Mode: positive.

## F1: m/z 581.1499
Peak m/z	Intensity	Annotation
69.034	190
81.034	220
85.029	580	C4H5O2+
97.029	390
99.044	320
103.039	480	C4H7O3+
109.029	190
127.039	970	C6H7O3+
145.050	340
163.060	140
187.039	160
229.050	190
232.037	340
260.031	1720	C13H8O6+•
275.055	10000	C14H11O6+
276.058	300
317.065	200
383.077	150
Identity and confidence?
Ion formula C26H29O15+; adduct and structure open. Collision energy 27.5.

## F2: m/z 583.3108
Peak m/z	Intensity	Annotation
55.055	2460	C4H7+
67.055	7358	C5H7+
69.034	1810	C4H5O+
79.055	1790	C6H7+
81.034	8369	C5H5O+
81.070	2600	C6H9+
83.050	1760	C5H7O+
83.086	1930	C6H11+
85.029	1801	C4H5O2+
91.055	2590	C7H7+
93.070	1740	C7H9+
95.050	2061	C6H7O+
109.101	4829	C8H13+
193.122	2340	C12H17O2+
211.133	3770	C12H19O3+
229.143	1980	C12H21O4+
439.268	1780	C24H39O7+
583.310	10000	precursor
Which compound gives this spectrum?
Ion formula C30H47O11+; adduct and structure open. Collision energy 27.5.

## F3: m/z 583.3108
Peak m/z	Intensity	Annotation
55.055	1851	C4H7+
67.055	8442	C5H7+
69.034	1680	C4H5O+
79.055	1570	C6H7+
81.034	7720	C5H5O+
81.070	2529	C6H9+
83.086	1650	C6H11+
85.029	1620	C4H5O2+
91.055	2080	C7H7+
95.050	1820	C6H7O+
109.101	5332	C8H13+
111.044	1460	C6H7O2+
173.117	1620	C9H17O3+
193.122	2350	C12H17O2+
211.133	4590	C12H19O3+
229.143	1780	C12H21O4+
439.269	1920	C24H39O7+
583.311	10000	precursor
Annotation?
Ion formula C30H47O11+; adduct and structure open. Collision energy 27.5.

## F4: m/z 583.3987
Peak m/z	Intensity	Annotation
67.055	1710	C5H7+
69.071	2390	C5H9+
79.055	1360	C6H7+
81.070	3630	C6H9+
91.055	1990	C7H7+
93.070	3811	C7H9+
95.086	3540	C7H11+
105.070	4319	C8H9+
107.086	4929	C8H11+
109.101	2690	C8H13+
119.086	4370	C9H11+
121.101	2330	C9H13+
123.117	2729	C9H15+
133.101	2510	C10H13+
135.117	9712	C10H15+
147.117	4700	C11H15+
203.179	10000	C15H23+
477.407	1290
Identity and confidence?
Ion formula C36H55O6+; adduct and structure open. Collision energy 27.5.

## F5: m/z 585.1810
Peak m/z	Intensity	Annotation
81.034	2120	C5H5O+
85.029	7690	C4H5O2+
97.029	3359	C5H5O2+
99.044	4651	C5H7O2+
103.039	9321	C4H7O3+
109.029	3091	C6H5O2+
111.044	2209	C6H7O2+
123.044	2209	C7H7O2+
127.039	10000	C6H7O3+
139.039	5508	C7H7O3+
145.049	6401	C6H9O4+
155.034	2200	C7H7O4+
163.060	1550	C6H11O5+
279.086	2910	C14H15O6+
321.097	1450	C16H17O7+
345.097	1870	C18H17O7+
369.096	2170
387.107	2661	C20H19O8+
Which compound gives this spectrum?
Ion formula C26H33O15+; adduct and structure open. Collision energy 27.5.

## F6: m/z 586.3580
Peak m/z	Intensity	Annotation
69.034	490	C4H5O+
69.071	350
85.029	1379	C4H5O2+
86.061	750	C4H8NO+
87.045	390
97.029	450	C5H5O2+
116.107	370
127.039	330
142.086	580	C7H12NO2+
166.159	550	C11H20N+
212.164	4070	C12H22NO2+
238.180	2991	C14H24NO2+
256.190	10000	C14H26NO3+
353.101	300
374.217	5811	C18H32NO7+
418.242	600	C20H36NO8+
424.305	830	C24H42NO5+
586.360	1899	precursor
Annotation?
Ion formula C30H52NO10+; adduct and structure open. Collision energy 27.5.

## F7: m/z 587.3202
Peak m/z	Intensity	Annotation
55.055	2230	C4H7+
67.055	4541	C5H7+
79.055	3979	C6H7+
81.034	2561	C5H5O+
81.070	5688	C6H9+
91.055	3650	C7H7+
93.070	3350	C7H9+
95.050	3640	C6H7O+
95.086	1970	C7H11+
105.070	2209	C8H9+
107.086	2090	C8H11+
173.060	2140	C11H9O2+
189.054	2130	C11H9O3+
269.175	2280	C15H25O4+
273.148	2030	C17H21O3+
301.143	7109	C18H21O4+
569.310	7168	C33H45O8+ loss of H2O
587.320	10000	precursor
What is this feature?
Ion formula C33H47O9+; adduct and structure open. Collision energy 27.5.

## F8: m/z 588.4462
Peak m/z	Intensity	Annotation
55.055	1470	C4H7+
57.034	1240	C3H5O+
57.071	850	C4H9+
67.055	880	C5H7+
69.071	2061	C5H9+
79.055	840	C6H7+
81.034	4951	C5H5O+
81.070	1120	C6H9+
83.086	2340	C6H11+
91.055	1160	C7H7+
95.050	1320	C6H7O+
97.102	1140	C7H13+
105.070	850	C8H9+
119.086	860	C9H11+
193.122	1780	C12H17O2+
267.159	10000	C15H23O4+
311.258	5742	C19H35O3+
503.372	4070	C31H51O5+ loss of CH11NO3
Which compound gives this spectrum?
Likely formula C32H58O8 ([M+NH4]+, ion C32H62NO8+). Collision energy 27.5.

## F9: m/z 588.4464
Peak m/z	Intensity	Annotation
55.055	1450	C4H7+
57.034	1060	C3H5O+
57.071	600	C4H9+
67.055	810	C5H7+
69.071	1880	C5H9+
81.034	4771	C5H5O+
81.070	950	C6H9+
83.086	2549	C6H11+
91.055	740	C7H7+
95.050	1270	C6H7O+
97.102	1281	C7H13+
105.070	720	C8H9+
119.085	660	C9H11+
157.101	690	C12H13+
193.122	1650	C12H17O2+
267.159	10000	C15H23O4+
311.258	6050	C19H35O3+
503.372	3989	C31H51O5+ loss of CH11NO3
Which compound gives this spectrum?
Likely formula C32H58O8 ([M+NH4]+, ion C32H62NO8+). Collision energy 27.5.

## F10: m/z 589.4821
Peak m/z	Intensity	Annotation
57.071	3950	C4H9+
67.055	4309	C5H7+
71.086	2739	C5H11+
79.055	3589	C6H7+
81.070	4709	C6H9+
91.055	4609	C7H7+
93.070	3889	C7H9+
95.086	4050	C7H11+
105.070	5000	C8H9+
119.086	4590	C9H11+
133.101	3821	C10H13+
147.117	3921	C11H15+
161.132	3101	C12H17+
241.195	3850	C18H25+
259.205	9492	C18H27O+
313.273	10000	C19H37O3+
333.242	5610	C21H33O3+
589.484	2510	precursor
Best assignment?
Likely formula C37H64O5 ([M+H]+, ion C37H65O5+). Collision energy 27.5.

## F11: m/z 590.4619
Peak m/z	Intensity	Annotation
57.034	1190	C3H5O+
57.071	2410	C4H9+
67.055	820	C5H7+
71.086	1710	C5H11+
81.034	4871	C5H5O+
81.070	1250	C6H9+
83.086	1680	C6H11+
85.102	1100	C6H13+
91.055	790	C7H7+
95.050	1390	C6H7O+
95.086	1260	C7H11+
105.070	710	C8H9+
109.101	720	C8H13+
119.086	750	C9H11+
193.122	1890	C12H17O2+
267.159	10000	C15H23O4+
313.273	9180	C19H37O3+
505.388	6938	C31H53O5+ loss of CH11NO3
What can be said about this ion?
Likely formula C32H60O8 ([M+NH4]+, ion C32H64NO8+). Collision energy 27.5.

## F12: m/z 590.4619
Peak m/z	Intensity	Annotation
55.055	1310	C4H7+
57.034	1510	C3H5O+
57.071	3850	C4H9+
67.055	2070	C5H7+
69.899	2849
71.086	2639	C5H11+
79.055	1220	C6H7+
81.034	7930	C5H5O+
81.071	2090	C6H9+
83.086	2380	C6H11+
85.102	1190	C6H13+
91.055	1379	C7H7+
95.050	1620	C6H7O+
95.086	2271	C7H11+
193.122	1940	C12H17O2+
267.159	10000	C15H23O4+
313.274	9849	C19H37O3+
505.389	8652	C31H53O5+ loss of CH11NO3
Best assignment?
Likely formula C32H60O8 ([M+NH4]+, ion C32H64NO8+). Collision energy 27.5.

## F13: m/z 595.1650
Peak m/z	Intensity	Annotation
57.034	1030	C3H5O+
69.034	820	C4H5O+
71.050	6450	C4H7O+
73.029	1331	C3H5O2+
83.050	1260	C5H7O+
85.029	7212	C4H5O2+
111.044	860	C6H7O2+
117.055	910	C5H9O3+
129.055	2410	C6H9O3+
137.023	670	C7H5O3+
147.065	640	C6H11O4+
163.060	1250	C6H11O5+
303.050	10000	C15H11O7+
315.049	830	C16H11O7+
345.060	1851	C17H13O8+
413.086	1090	C21H17O9+
431.097	660	C21H19O10+
449.107	2080	C21H21O11+
Which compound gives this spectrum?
Ion formula C27H31O15+; adduct and structure open. Class: Flavonoids. Collision energy 27.5.

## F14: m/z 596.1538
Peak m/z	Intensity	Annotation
84.045	2360	C4H6NO+
129.066	1899	C5H9N2O2+
130.050	4370	C5H8NO3+
139.039	7622	C7H7O3+
155.016	2981	C7H7O2S+
163.039	3049	C9H7O3+
179.016	1910	C9H7O2S+
181.032	2629	C9H9O2S+
208.042	3120	C10H10NO2S+
299.069	3091
303.032	10000
311.069	9800
329.080	3010	C13H17N2O6S+
383.090	2159	C16H19N2O7S+
449.101	3320	C20H21N2O8S+
458.122	5278	C18H24N3O9S+
503.111	1610	C23H23N2O9S+ loss of C2H7NO3
521.121	1890	C23H25N2O10S+ loss of C2H5NO2
What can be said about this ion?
Likely formula C25H29N3O12S ([M+H]+, ion C25H30N3O12S+). Collision energy 27.5.
Ranked candidates for C25H29N3O12S [M+H]+: NC(CCC(=O)NC(CSc1c(C2Oc3cc(O)cc(O)c3CC2O)ccc(O)c1O)C(=O)NCC(=O)O)C(=O)O (in silico): 0.09; NC(CCC(=O)NC(CSc1cc(C2Oc3cc(O)cc(O)c3CC2O)cc(O)c1O)C(=O)NCC(=O)O)C(=O)O (in silico): 0.06; not listed: 0.85

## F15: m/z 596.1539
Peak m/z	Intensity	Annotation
55.019	1780	C3H3O+
84.045	2891	C4H6NO+
112.040	2159	C5H6NO2+
127.021	1520	C6H7OS+
129.066	1660	C5H9N2O2+
130.050	9028	C5H8NO3+
139.039	6768	C7H7O3+
155.016	3030	C7H7O2S+
163.039	2300	C9H7O3+
179.016	2200	C9H7O2S+
183.011	4690	C8H7O3S+
209.026	1740	C10H9O3S+
303.030	1801
329.080	10000	C13H17N2O6S+
383.091	1340
458.122	6919	C18H24N3O9S+
521.123	1591	C23H25N2O10S+ loss of C2H5NO2
596.154	1790	precursor
What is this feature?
Likely formula C25H29N3O12S ([M+H]+, ion C25H30N3O12S+). Collision energy 27.5.
Ranked candidates for C25H29N3O12S [M+H]+: NC(CCC(=O)NC(CSc1cc(C2Oc3cc(O)cc(O)c3CC2O)cc(O)c1O)C(=O)NCC(=O)O)C(=O)O (in silico): 0.06; NC(CCC(=O)NC(CSc1c(C2Oc3cc(O)cc(O)c3CC2O)ccc(O)c1O)C(=O)NCC(=O)O)C(=O)O (in silico): 0.05; not listed: 0.89

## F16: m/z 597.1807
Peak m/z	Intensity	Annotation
57.034	1370
69.034	3821
71.050	8882	C4H7O+
85.029	10000	C4H5O2+
123.044	4470	C7H7O2+
129.055	3010	C6H9O3+
135.044	1420	C8H7O2+
195.029	2340	C9H7O5+
219.029	1270	C11H7O5+
263.054	1170	C13H11O6+
305.065	1890	C15H13O7+
329.065	1390	C17H13O7+
347.075	2310	C17H15O8+
371.076	1560
391.103	1591	C19H19O9+
415.102	2639	C21H19O9+
433.112	1700	C21H21O10+
451.123	2729	C21H23O11+
Best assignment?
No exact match. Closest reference: Astilbin, CC1OC(OC2C(=O)c3c(O)cc(O)cc3OC2c2ccc(O)c(O)c2)C(O)C(O)C1O ([M+H]+ 451.1235), shifted by +146.0579 (+C6H10O4). 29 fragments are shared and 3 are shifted. Formula C27H32O15, [M+H]+. The formula is firmer than the structure. Collision energy 27.5.

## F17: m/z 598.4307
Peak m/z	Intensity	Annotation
55.055	4041	C4H7+
67.055	9380	C5H7+
79.055	8418	C6H7+
81.034	7349	C5H5O+
81.070	10000	C6H9+
91.055	6982	C7H7+
93.070	9248	C7H9+
95.086	5688	C7H11+
105.070	5591	C8H9+
107.086	5210	C8H11+
119.086	4341	C9H11+
121.101	4541	C9H13+
193.122	4951	C12H17O2+
211.133	5371	C12H19O3+
285.169	5659	C15H25O5+
335.257	6499	C21H35O3+
527.372	6138	C33H51O5+ loss of H9NO3
545.384	9092	C33H53O6+ loss of 2 H2O + NH3
Which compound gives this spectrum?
Ion formula C33H60NO8+; adduct and structure open. Collision energy 27.5.

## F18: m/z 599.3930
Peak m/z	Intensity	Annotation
67.055	1340	C5H7+
81.070	1680	C6H9+
91.055	1460	C7H7+
93.070	1830	C7H9+
95.086	1500	C7H11+
105.070	1930	C8H9+
107.086	1670	C8H11+
109.101	1980	C8H13+
135.117	1510	C10H15+
147.117	1450	C11H15+
165.055	1960	C9H9O3+
177.091	1320	C11H13O2+
203.179	1780	C15H23+
205.086	6338	C12H13O3+
223.096	10000	C12H15O4+
345.205	4451	C21H29O4+
389.232	2759	C23H33O5+
459.273	2250	C27H39O6+
Annotation?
Likely formula C36H54O7 ([M+H]+, ion C36H55O7+). Collision energy 27.5.

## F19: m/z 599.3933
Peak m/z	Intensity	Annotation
67.055	3110	C5H7+
69.071	3059	C5H9+
81.070	9590	C6H9+
91.055	2739	C7H7+
93.070	3391	C7H9+
95.086	5762	C7H11+
105.070	4851	C8H9+
107.086	3459	C8H11+
109.101	4890	C8H13+
119.086	4109	C9H11+
121.101	3181	C9H13+
123.117	10000	C9H15+
147.117	5039	C11H15+
203.179	7339	C15H23+
205.086	3101	C12H13O3+
223.096	4861	C12H15O4+
343.190	2590	C21H27O4+
345.206	2859	C21H29O4+
Best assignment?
Likely formula C36H54O7 ([M+H]+, ion C36H55O7+). Collision energy 27.5.

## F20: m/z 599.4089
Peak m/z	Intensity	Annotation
67.055	1810	C5H7+
81.070	1860	C6H9+
91.055	2440	C7H7+
93.070	2590	C7H9+
105.070	3511	C8H9+
107.086	2690	C8H11+
119.086	3149	C9H11+
121.101	2729	C9H13+
131.085	1700	C10H11+
133.101	1790	C10H13+
143.085	1980	C11H11+
145.101	2469	C11H13+
157.101	2350	C12H13+
165.091	1880	C10H13O2+
221.153	3420	C14H21O2+
233.153	2791	C15H21O2+
507.347	6572	C33H47O4+ loss of C7H8
599.410	10000	precursor
Which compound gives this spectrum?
Ion formula C40H55O4+; adduct and structure open. Class: Prenol lipids. Collision energy 27.5.

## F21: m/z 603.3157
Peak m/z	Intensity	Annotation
55.055	3530	C4H7+
67.055	4351	C5H7+
79.055	4641	C6H7+
81.034	5430	C5H5O+
81.070	4331	C6H9+
85.029	2440	C4H5O2+
91.055	4780	C7H7+
93.070	2759	C7H9+
95.050	5078	C6H7O+
105.070	3301	C8H9+
145.065	2581	C10H9O+
173.060	2871	C11H9O2+
211.132	2460	C12H19O3+
301.143	7832	C18H21O4+
543.294	2520	C31H43O8+ loss of C2H4O2
567.295	2971	C33H43O8+ loss of 2 H2O
585.305	10000	C33H45O9+ loss of H2O
603.315	9932	precursor
Annotation?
Best ion formula, uncertain: C33H47O10+. Collision energy 27.5.

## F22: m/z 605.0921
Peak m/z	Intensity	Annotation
137.023	730	C7H5O3+
153.018	5391	C7H5O4+
161.023	1220	C9H5O3+
163.039	980	C9H7O3+
227.034	550	C13H7O4+
245.044	530	C13H9O5+
255.029	470
259.059	330
269.044	370
273.039	10000	C14H9O6+
285.039	560	C15H9O6+
287.054	430
297.039	760	C16H9O6+
301.034	710	C15H9O7+
302.041	510
303.049	1400	C15H11O7+
315.049	8291	C16H11O7+
587.080	600	C30H19O13+ loss of H2O
What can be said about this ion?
Level 4: C30H21O14+. Collision energy 27.5.

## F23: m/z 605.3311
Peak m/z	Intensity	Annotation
55.055	3621	C4H7+
67.055	8579	C5H7+
79.055	7139	C6H7+
81.034	7349	C5H5O+
81.070	10000	C6H9+
91.055	6621	C7H7+
93.070	6611	C7H9+
95.050	5342	C6H7O+
95.086	3789	C7H11+
105.070	4810	C8H9+
107.086	3560	C8H11+
119.086	2959	C9H11+
269.175	3091	C15H25O4+
273.148	3149	C17H21O3+
301.144	3579	C18H21O4+
569.310	3579	C33H45O8+ loss of 2 H2O
587.321	4729	C33H47O9+ loss of H2O
605.332	8760	precursor
Which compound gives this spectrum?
Ion formula C33H49O10+; adduct and structure open. Collision energy 27.5.

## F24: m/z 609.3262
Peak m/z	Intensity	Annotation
55.055	2200	C4H7+
67.055	4641	C5H7+
79.055	4189	C6H7+
81.034	8960	C5H5O+
81.070	3269	C6H9+
83.050	2180	C5H7O+
85.029	1560	C4H5O2+
91.055	4199	C7H7+
93.070	4351	C7H9+
95.049	2380	C6H7O+
105.070	2050	C8H9+
107.086	2480	C8H11+
119.086	1740	C9H11+
135.117	2700	C10H15+
193.122	2419
211.132	3860
447.273	2881
609.326	10000	precursor
Best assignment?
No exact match. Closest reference: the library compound, C=C1CCC2C(C)(COC3OC(COC(=O)CC(=O)O)C(O)C(O)C3O)CCCC2(C)C1CCC1=CCOC1=O ([M+H]+ 567.2800), shifted by +42.0470 (+C3H6). 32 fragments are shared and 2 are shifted. Likely C32H48O11, observed as [M+H]+. The formula is firmer than the structure. Collision energy 27.5.

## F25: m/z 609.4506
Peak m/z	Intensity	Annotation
55.055	1080	C4H7+
67.055	1801	C5H7+
79.055	1410	C6H7+
81.071	2010	C6H9+
91.055	1210	C7H7+
93.070	1370	C7H9+
95.086	1710	C7H11+
105.070	1220	C8H9+
119.086	1160	C9H11+
121.101	1350	C9H13+
143.085	1100	C11H11+
145.101	1080	C11H13+
157.101	1070	C12H13+
169.101	1400	C13H13+
183.117	1130	C14H15+
517.406	1250	C36H53O2+ loss of C3H8O3
591.441	1460	C39H59O4+ loss of H2O
609.451	10000	precursor
Annotation?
Ion formula C39H61O5+; adduct and structure open. Collision energy 27.5.

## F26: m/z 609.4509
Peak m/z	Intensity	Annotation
67.055	4939	C5H7+
69.070	2240	C5H9+
71.086	2480	C5H11+
79.055	4441	C6H7+
81.070	5610	C6H9+
91.055	6030	C7H7+
93.070	6162	C7H9+
95.086	3621	C7H11+
105.070	5562	C8H9+
107.086	3140	C8H11+
119.086	4260	C9H11+
121.101	3010	C9H13+
131.085	2159	C10H11+
133.101	3101	C10H13+
135.117	3081	C10H15+
179.143	6162	C12H19O+
277.216	4170
609.451	10000	precursor
What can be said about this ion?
Level 3: related to DG 36:6, with -H4 (-4.0313 Da). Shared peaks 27, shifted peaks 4. So [M+H]+ of C39H60O5. The formula is firmer than the structure. Collision energy 27.5.

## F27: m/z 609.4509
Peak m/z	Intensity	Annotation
55.055	1080	C4H7+
67.055	1860	C5H7+
79.055	1240	C6H7+
81.070	1980	C6H9+
91.055	950	C7H7+
93.070	1331	C7H9+
95.086	1520	C7H11+
105.070	1250	C8H9+
119.086	1100	C9H11+
131.085	1060	C10H11+
143.086	1010	C11H11+
145.101	1040	C11H13+
157.101	1100	C12H13+
169.101	1090	C13H13+
183.117	1260	C14H15+
517.404	1080
591.440	1400
609.451	10000	precursor
What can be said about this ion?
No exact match. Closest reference: DG 36:6 ([M+H]+ 613.4827), shifted by -4.0313 (-H4). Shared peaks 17, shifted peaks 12. That gives C39H60O5 ([M+H]+). The formula is firmer than the structure. Collision energy 27.5.

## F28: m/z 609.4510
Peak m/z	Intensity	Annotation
55.055	1331	C4H7+
67.055	2661	C5H7+
69.071	1270	C5H9+
79.055	1870	C6H7+
81.070	2810	C6H9+
91.055	1840	C7H7+
93.070	2340	C7H9+
95.086	2260	C7H11+
105.070	1710	C8H9+
107.086	1600	C8H11+
119.086	1510	C9H11+
131.086	1340	C10H11+
133.101	1190	C10H13+
145.101	1340	C11H13+
157.101	1160	C12H13+
169.101	1160	C13H13+
183.117	1220	C14H15+
609.451	10000	precursor
Identity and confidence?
Ion formula C39H61O5+; adduct and structure open. Collision energy 27.5.

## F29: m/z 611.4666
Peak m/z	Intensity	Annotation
55.055	1479	C4H7+
67.055	3469	C5H7+
69.071	1620	C5H9+
79.055	2271	C6H7+
81.070	3760	C6H9+
91.055	2371	C7H7+
93.070	3030	C7H9+
95.086	2871	C7H11+
105.070	2290	C8H9+
107.086	1970	C8H11+
109.102	1379	C8H13+
119.086	2159	C9H11+
121.101	1400	C9H13+
131.086	1930	C10H11+
133.101	1750	C10H13+
145.101	1670	C11H13+
147.117	1350	C11H15+
611.466	10000	precursor
Annotation?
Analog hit: DG 36:6 | [M+H]+ | delta -2.0157 | -H2. 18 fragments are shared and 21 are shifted. Formula C39H62O5, [M+H]+. Most simply two fewer hydrogens (one more ring or double bond), position undetermined. Treat the relationship as a lead only. Collision energy 27.5.

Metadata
Source given for the study: Hypericum longistylum
MS platform: Q Exactive
Study: Reference metabolome of Hypericum longistylum, several tissues, redundant spectra removed
